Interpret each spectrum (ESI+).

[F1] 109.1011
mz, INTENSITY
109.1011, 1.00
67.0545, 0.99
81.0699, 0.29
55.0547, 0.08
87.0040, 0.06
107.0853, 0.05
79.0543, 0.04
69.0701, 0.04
The ion is C8H13+. tR 8.1 min.
Annotated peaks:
- 55.0547 = C4H7+
- 67.0545 = C5H7+
- 69.0701 = C5H9+
- 79.0543 = C6H7+
- 81.0699 = C6H9+
- 109.1011 = C8H13+ precursor

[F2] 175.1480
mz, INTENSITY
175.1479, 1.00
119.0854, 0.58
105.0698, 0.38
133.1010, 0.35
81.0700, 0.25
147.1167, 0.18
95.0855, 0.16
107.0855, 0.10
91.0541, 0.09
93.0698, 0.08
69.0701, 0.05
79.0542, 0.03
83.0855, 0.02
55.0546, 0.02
The ion is C13H19+. tR 8.1 min.
Annotated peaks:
- 55.0546 = C4H7+
- 69.0701 = C5H9+
- 79.0542 = C6H7+
- 81.0700 = C6H9+
- 83.0855 = C6H11+
- 91.0541 = C7H7+
- 93.0698 = C7H9+
- 95.0855 = C7H11+
- 105.0698 = C8H9+
- 107.0855 = C8H11+
- 119.0854 = C9H11+
- 133.1010 = C10H13+
- 147.1167 = C11H15+
- 175.1479 = C13H19+ precursor

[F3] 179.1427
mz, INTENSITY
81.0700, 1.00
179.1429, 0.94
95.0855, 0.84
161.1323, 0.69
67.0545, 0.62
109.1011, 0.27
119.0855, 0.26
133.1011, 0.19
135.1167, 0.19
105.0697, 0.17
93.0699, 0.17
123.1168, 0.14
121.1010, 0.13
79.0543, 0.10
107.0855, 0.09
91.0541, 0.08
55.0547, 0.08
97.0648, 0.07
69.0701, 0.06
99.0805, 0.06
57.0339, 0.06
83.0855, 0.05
The ion is C12H19O+. tR 8.2 min.
Annotated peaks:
- 55.0547 = C4H7+
- 57.0339 = C3H5O+
- 67.0545 = C5H7+
- 69.0701 = C5H9+
- 79.0543 = C6H7+
- 81.0700 = C6H9+
- 83.0855 = C6H11+
- 91.0541 = C7H7+
- 93.0699 = C7H9+
- 95.0855 = C7H11+
- 97.0648 = C6H9O+
- 99.0805 = C6H11O+
- 105.0697 = C8H9+
- 107.0855 = C8H11+
- 109.1011 = C8H13+
- 119.0855 = C9H11+
- 123.1168 = C9H15+
- 133.1011 = C10H13+
- 161.1323 = C12H17+
- 179.1429 = C12H19O+ precursor

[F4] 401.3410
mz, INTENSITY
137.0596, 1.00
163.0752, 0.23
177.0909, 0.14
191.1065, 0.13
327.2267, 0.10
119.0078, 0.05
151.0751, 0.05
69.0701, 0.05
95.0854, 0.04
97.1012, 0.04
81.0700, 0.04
Best ion formula, uncertain: C27H45O2+. tR 8.3 min.
Annotated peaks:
- 69.0701 = C5H9+
- 81.0700 = C6H9+
- 95.0854 = C7H11+
- 97.1012 = C7H13+
- 137.0596 = C8H9O2+
- 151.0751 = C9H11O2+
- 163.0752 = C10H11O2+
- 177.0909 = C11H13O2+
- 191.1065 = C12H15O2+
Chance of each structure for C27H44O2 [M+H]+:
- 2,8-dimethyl-2-(4,8,12-trimethyltridecyl)chromen-6-ol, Cc1cc(O)cc2c1OC(C)(CCCC(C)CCCC(C)CCCC(C)C)C=C2 30%
- other 70%

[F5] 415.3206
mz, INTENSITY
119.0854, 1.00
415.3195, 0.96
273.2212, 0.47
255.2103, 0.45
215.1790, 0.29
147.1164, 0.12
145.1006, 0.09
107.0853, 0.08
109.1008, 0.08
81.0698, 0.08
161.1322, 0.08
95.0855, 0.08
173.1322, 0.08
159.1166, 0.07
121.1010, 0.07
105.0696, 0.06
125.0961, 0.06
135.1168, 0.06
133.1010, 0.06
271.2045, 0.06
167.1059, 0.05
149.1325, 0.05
The ion is C27H43O3+. tR 8.3 min.
Annotated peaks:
- 81.0698 = C6H9+
- 95.0855 = C7H11+
- 105.0696 = C8H9+
- 107.0853 = C8H11+
- 109.1008 = C8H13+
- 119.0854 = C9H11+
- 125.0961 = C8H13O+
- 133.1010 = C10H13+
- 145.1006 = C11H13+
- 147.1164 = C11H15+
- 149.1325 = C11H17+
- 159.1166 = C12H15+
- 161.1322 = C12H17+
- 167.1059 = C10H15O2+
- 173.1322 = C13H17+
- 215.1790 = C16H23+
- 255.2103 = C19H27+
- 273.2212 = C19H29O+
- 415.3195 = C27H43O3+ precursor
Chance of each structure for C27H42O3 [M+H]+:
- CC1COC23OC4CC5C6CCC7CC(O)CCC7(C)C6CCC5(C)C4C2(C)C3C1 8%
- C=C1C2C(CC3C4CCC5CC(O)CCC5(C)C4CCC32C)OC12CCC(C)CO2 4%
- other 88%

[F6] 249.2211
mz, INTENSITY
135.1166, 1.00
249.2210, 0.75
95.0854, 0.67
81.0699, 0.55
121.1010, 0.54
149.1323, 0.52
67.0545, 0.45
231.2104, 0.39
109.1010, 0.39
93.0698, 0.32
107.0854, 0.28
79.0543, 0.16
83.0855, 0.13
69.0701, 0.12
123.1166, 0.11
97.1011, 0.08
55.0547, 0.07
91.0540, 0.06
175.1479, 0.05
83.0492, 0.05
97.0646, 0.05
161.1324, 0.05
The ion is C17H29O+. tR 8.3 min.
Annotated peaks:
- 55.0547 = C4H7+
- 67.0545 = C5H7+
- 69.0701 = C5H9+
- 79.0543 = C6H7+
- 81.0699 = C6H9+
- 83.0492 = C5H7O+
- 83.0855 = C6H11+
- 91.0540 = C7H7+
- 93.0698 = C7H9+
- 95.0854 = C7H11+
- 97.0646 = C6H9O+
- 97.1011 = C7H13+
- 107.0854 = C8H11+
- 109.1010 = C8H13+
- 123.1166 = C9H15+
- 149.1323 = C11H17+
- 161.1324 = C12H17+
- 175.1479 = C13H19+
- 231.2104 = C17H27+
- 249.2210 = C17H29O+ precursor

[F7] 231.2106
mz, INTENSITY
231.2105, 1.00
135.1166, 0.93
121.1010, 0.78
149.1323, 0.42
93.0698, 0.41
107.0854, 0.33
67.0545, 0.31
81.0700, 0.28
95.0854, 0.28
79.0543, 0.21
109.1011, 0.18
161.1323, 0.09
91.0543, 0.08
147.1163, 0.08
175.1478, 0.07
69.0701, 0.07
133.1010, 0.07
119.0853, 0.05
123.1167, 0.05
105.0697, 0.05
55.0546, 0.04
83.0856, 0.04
The ion is C17H27+. tR 8.3 min.
Annotated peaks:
- 55.0546 = C4H7+
- 67.0545 = C5H7+
- 69.0701 = C5H9+
- 79.0543 = C6H7+
- 81.0700 = C6H9+
- 83.0856 = C6H11+
- 91.0543 = C7H7+
- 93.0698 = C7H9+
- 95.0854 = C7H11+
- 105.0697 = C8H9+
- 107.0854 = C8H11+
- 109.1011 = C8H13+
- 119.0853 = C9H11+
- 123.1167 = C9H15+
- 133.1010 = C10H13+
- 147.1163 = C11H15+
- 149.1323 = C11H17+
- 161.1323 = C12H17+
- 175.1478 = C13H19+
- 231.2105 = C17H27+ precursor

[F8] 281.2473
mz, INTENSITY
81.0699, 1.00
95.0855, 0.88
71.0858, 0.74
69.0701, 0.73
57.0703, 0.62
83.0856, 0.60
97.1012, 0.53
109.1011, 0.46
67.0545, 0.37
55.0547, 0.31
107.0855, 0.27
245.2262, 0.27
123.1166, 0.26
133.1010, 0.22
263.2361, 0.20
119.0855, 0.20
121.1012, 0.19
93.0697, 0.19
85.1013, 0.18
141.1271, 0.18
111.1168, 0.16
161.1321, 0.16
The ion is C18H33O2+. Likely class: Fatty Acyls. tR 8.3 min.
Annotated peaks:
- 55.0547 = C4H7+
- 57.0703 = C4H9+
- 67.0545 = C5H7+
- 69.0701 = C5H9+
- 71.0858 = C5H11+
- 81.0699 = C6H9+
- 83.0856 = C6H11+
- 85.1013 = C6H13+
- 93.0697 = C7H9+
- 95.0855 = C7H11+
- 97.1012 = C7H13+
- 107.0855 = C8H11+
- 109.1011 = C8H13+
- 111.1168 = C8H15+
- 119.0855 = C9H11+
- 123.1166 = C9H15+
- 133.1010 = C10H13+
- 141.1271 = C9H17O+
- 245.2262 = C18H29+
- 263.2361 = C18H31O+
Chance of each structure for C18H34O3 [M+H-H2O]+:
- 10-Oxooctadecanoic acid, CCCCCCCCC(=O)CCCCCCCCC(=O)O 30%
- FA 18:1+1O, CCCCCCCCC1OC1CCCCCCCC(=O)O 3%
- other 67%

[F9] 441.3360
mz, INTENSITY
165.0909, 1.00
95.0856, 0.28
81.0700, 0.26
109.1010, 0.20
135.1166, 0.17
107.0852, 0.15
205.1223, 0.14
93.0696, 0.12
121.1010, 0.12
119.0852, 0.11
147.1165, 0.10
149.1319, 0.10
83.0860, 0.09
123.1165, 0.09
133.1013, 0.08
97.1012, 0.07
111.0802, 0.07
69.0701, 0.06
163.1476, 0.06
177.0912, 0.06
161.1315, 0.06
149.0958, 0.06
The ion is C29H45O3+. Likely class: Prenol lipids. tR 8.4 min.
Annotated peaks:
- 69.0701 = C5H9+
- 81.0700 = C6H9+
- 83.0860 = C6H11+
- 93.0696 = C7H9+
- 95.0856 = C7H11+
- 97.1012 = C7H13+
- 107.0852 = C8H11+
- 109.1010 = C8H13+
- 111.0802 = C7H11O+
- 119.0852 = C9H11+
- 123.1165 = C9H15+
- 133.1013 = C10H13+
- 147.1165 = C11H15+
- 149.0958 = C10H13O+
- 149.1319 = C11H17+
- 161.1315 = C12H17+
- 163.1476 = C12H19+
- 165.0909 = C10H13O2+
- 177.0912 = C11H13O2+
- 205.1223 = C13H17O2+

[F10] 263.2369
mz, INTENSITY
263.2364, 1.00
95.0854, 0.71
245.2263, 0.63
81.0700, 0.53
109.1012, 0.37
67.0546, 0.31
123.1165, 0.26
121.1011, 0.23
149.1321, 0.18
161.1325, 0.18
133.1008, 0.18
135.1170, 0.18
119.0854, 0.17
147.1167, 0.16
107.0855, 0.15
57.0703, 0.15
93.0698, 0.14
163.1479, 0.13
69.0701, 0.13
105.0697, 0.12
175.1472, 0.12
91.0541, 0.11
The ion is C18H31O+. Likely class: Fatty Acyls. tR 8.4 min.
Annotated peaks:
- 57.0703 = C4H9+
- 67.0546 = C5H7+
- 69.0701 = C5H9+
- 81.0700 = C6H9+
- 91.0541 = C7H7+
- 93.0698 = C7H9+
- 95.0854 = C7H11+
- 105.0697 = C8H9+
- 107.0855 = C8H11+
- 109.1012 = C8H13+
- 119.0854 = C9H11+
- 123.1165 = C9H15+
- 133.1008 = C10H13+
- 147.1167 = C11H15+
- 149.1321 = C11H17+
- 161.1325 = C12H17+
- 163.1479 = C12H19+
- 175.1472 = C13H19+
- 245.2263 = C18H29+
- 263.2364 = C18H31O+ precursor

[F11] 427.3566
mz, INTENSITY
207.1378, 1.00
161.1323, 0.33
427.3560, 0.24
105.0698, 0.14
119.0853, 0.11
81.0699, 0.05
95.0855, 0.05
The ion is C29H47O2+. tR 8.4 min.
Annotated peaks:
- 81.0699 = C6H9+
- 95.0855 = C7H11+
- 105.0698 = C8H9+
- 119.0853 = C9H11+
- 161.1323 = C12H17+
- 207.1378 = C13H19O2+
- 427.3560 = C29H47O2+ precursor

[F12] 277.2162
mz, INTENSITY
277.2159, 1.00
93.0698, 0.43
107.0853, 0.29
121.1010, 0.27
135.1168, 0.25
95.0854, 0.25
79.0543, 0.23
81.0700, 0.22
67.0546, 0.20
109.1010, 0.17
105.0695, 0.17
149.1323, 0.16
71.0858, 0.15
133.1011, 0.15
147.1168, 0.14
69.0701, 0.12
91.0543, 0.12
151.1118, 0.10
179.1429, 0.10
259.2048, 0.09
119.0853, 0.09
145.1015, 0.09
The ion is C18H29O2+. tR 8.6 min.
Annotated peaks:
- 67.0546 = C5H7+
- 69.0701 = C5H9+
- 71.0858 = C5H11+
- 79.0543 = C6H7+
- 81.0700 = C6H9+
- 91.0543 = C7H7+
- 93.0698 = C7H9+
- 95.0854 = C7H11+
- 105.0695 = C8H9+
- 107.0853 = C8H11+
- 109.1010 = C8H13+
- 119.0853 = C9H11+
- 133.1011 = C10H13+
- 145.1015 = C11H13+
- 147.1168 = C11H15+
- 149.1323 = C11H17+
- 151.1118 = C10H15O+
- 179.1429 = C12H19O+
- 259.2048 = C18H27O+
- 277.2159 = C18H29O2+ precursor

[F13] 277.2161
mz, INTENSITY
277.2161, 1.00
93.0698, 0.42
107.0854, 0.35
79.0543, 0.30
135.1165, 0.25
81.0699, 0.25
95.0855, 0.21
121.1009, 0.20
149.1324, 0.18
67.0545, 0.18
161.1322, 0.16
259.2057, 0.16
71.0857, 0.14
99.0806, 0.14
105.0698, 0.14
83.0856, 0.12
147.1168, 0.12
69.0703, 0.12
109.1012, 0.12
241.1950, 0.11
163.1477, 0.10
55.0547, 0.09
The ion is C18H29O2+. tR 9.3 min.
Annotated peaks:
- 55.0547 = C4H7+
- 67.0545 = C5H7+
- 69.0703 = C5H9+
- 71.0857 = C5H11+
- 79.0543 = C6H7+
- 81.0699 = C6H9+
- 83.0856 = C6H11+
- 93.0698 = C7H9+
- 95.0855 = C7H11+
- 99.0806 = C6H11O+
- 105.0698 = C8H9+
- 107.0854 = C8H11+
- 109.1012 = C8H13+
- 147.1168 = C11H15+
- 149.1324 = C11H17+
- 161.1322 = C12H17+
- 163.1477 = C12H19+
- 241.1950 = C18H25+
- 259.2057 = C18H27O+
- 277.2161 = C18H29O2+ precursor

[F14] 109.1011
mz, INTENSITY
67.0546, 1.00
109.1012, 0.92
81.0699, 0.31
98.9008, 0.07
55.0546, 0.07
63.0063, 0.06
The ion is C8H13+. tR 9.5 min.
Annotated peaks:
- 55.0546 = C4H7+
- 67.0546 = C5H7+
- 81.0699 = C6H9+
- 109.1012 = C8H13+ precursor

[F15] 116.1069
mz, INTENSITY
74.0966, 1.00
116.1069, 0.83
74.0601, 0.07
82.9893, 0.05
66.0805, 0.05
The ion is C6H14NO+. Likely class: Carboxylic acids and derivatives. tR 10.2 min.
Annotated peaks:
- 74.0601 = C3H8NO+
- 74.0966 = C4H12N+
- 116.1069 = C6H14NO+ precursor

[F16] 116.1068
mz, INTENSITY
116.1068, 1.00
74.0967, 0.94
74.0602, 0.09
The ion is C6H14NO+. Likely class: Carboxylic acids and derivatives. tR 10.6 min.
Annotated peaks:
- 74.0602 = C3H8NO+
- 74.0967 = C4H12N+
- 116.1068 = C6H14NO+ precursor

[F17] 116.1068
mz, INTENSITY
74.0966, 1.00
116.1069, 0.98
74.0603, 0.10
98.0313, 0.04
The ion is C6H14NO+. Likely class: Carboxylic acids and derivatives. tR 11.0 min.
Annotated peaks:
- 74.0603 = C3H8NO+
- 74.0966 = C4H12N+
- 116.1069 = C6H14NO+ precursor

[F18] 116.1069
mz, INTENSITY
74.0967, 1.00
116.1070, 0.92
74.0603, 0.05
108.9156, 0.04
The ion is C6H14NO+. Likely class: Carboxylic acids and derivatives. tR 11.5 min.
Annotated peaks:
- 74.0603 = C3H8NO+
- 74.0967 = C4H12N+
- 116.1070 = C6H14NO+ precursor

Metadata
Source given for the study: environmental samples
Mass spectrometer: Q Exactive
Method: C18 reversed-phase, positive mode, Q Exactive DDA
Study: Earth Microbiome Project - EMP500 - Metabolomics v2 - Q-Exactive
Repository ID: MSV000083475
